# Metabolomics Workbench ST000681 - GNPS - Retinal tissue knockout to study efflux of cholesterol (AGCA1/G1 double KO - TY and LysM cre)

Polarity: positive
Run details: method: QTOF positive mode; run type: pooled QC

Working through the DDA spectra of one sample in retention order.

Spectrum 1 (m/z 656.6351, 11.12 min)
135.1171	3
147.1169	3
161.1328	3
243.2040	2
281.1661	3
301.1429	3
352.2479	6
352.3566	17	C23H46NO+
369.3515	100	C27H45+
413.2658	37
454.3012	18
591.3720	3
656.6271	14	C44H82NO2+ (precursor)
Identity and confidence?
Lipid: CE 17:0 (C44H78O2, [M+NH4]+). The spectrum gives chain length, not branching or attachment site.

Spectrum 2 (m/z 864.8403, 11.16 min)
397.3836	43	C29H49+
407.2503	2
464.3809	2
563.5396	7	C37H71O3+
565.5497	30
577.5182	6
579.5371	100	C37H71O4+
591.5681	33	C39H75O3+
694.5458	15
847.8184	7
Annotation?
Ion C55H110NO5+, likely [M+NH4]+ of C55H106O5; structure open. (p = 1.00)

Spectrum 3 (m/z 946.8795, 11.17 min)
575.5056	8	C37H67O4+
577.5212	5	C37H69O4+
579.5364	6	C37H71O4+
591.5682	22	C39H75O3+
593.5867	8	C39H77O3+
603.5319	6	C39H71O4+
617.5878	10	C41H77O3+
647.5997	8	C42H79O4+
649.6062	14
673.6129	9	C44H81O4+
869.7799	20
879.7484	63
890.8397	28
946.8790	100	C60H116NO6+ (precursor)
Which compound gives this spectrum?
Lipid: TG 57:2 (C60H112O6, [M+NH4]+).

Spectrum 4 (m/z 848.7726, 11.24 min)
369.3505	46	C27H45+
547.4769	7
549.4885	28	C35H65O4+
551.5005	13	C35H67O4+
573.4910	7
575.4984	38	C37H67O4+
577.5209	9	C37H69O4+
601.5203	7
603.5273	5
670.6418	6
702.6089	7
750.5584	34
846.7568	41
848.7672	100	C53H102NO6+ (precursor)
Annotation?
Ion formula C53H102NO6+; adduct and structure open. (p = 0.93)

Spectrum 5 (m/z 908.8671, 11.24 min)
369.3502	6	C27H45+
523.4725	3	C33H63O4+
549.4860	10
551.5015	14	C35H67O4+
575.5021	16
577.5173	4
579.5364	5	C37H71O4+
607.5635	36	C39H75O4+
635.5970	20	C41H79O4+
663.6241	4	C43H83O4+
750.5574	8
846.7476	13
848.7695	33
908.8632	100	C57H114NO6+ (precursor)
What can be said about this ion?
triacylglycerol; TG 54:0; C57H110O6; [M+NH4]+. Only the total of carbons and double bonds is known.

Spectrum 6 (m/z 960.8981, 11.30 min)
184.0717	1
429.3738	4	C29H49O2+
431.3790	1
575.5020	9	C37H67O4+
603.5345	11	C39H71O4+
659.5991	5	C43H79O4+
661.6124	15	C43H81O4+
663.6287	12	C43H83O4+
675.5999	3
687.6290	9	C45H83O4+
689.6398	1	C45H85O4+
758.5711	7
943.8702	1	C61H115O6+ (NH3 lost)
960.8969	100	C61H118NO6+ (precursor)
Identity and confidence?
Lipid: TG 58:2 (C61H114O6, [M+NH4]+).

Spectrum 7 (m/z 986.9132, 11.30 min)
263.2371	1
575.5037	2	C37H67O4+
601.5195	20	C39H69O4+
603.5367	3	C39H71O4+
659.5986	1	C43H79O4+
661.6166	3	C43H81O4+
663.6288	3	C43H83O4+
685.6137	1
687.6299	22	C45H83O4+
689.6456	19	C45H85O4+
960.9017	12
969.8898	4	C63H117O6+ (NH3 lost)
983.7652	1
986.9124	100	C63H120NO6+ (precursor)
Best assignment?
Level 3: TG 60:3 | C63H116O6 | [M+NH4]+.

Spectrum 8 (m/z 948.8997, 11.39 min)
413.2658	9
565.5565	8	C37H73O3+
577.5176	11	C37H69O4+
579.5338	47	C37H71O4+
593.5870	19	C39H77O3+
647.5833	4
649.6036	22
651.6054	5
671.5775	11
675.6300	14	C44H83O4+
691.4297	4
744.7606	4	C50H98NO2+
866.8162	60	C54H108NO6+ (C6H10 lost)
948.8915	100	C60H118NO6+ (precursor)
Annotation?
Ion formula C60H118NO6+; adduct and structure open. Class: Glycerolipids. (p = 0.98)
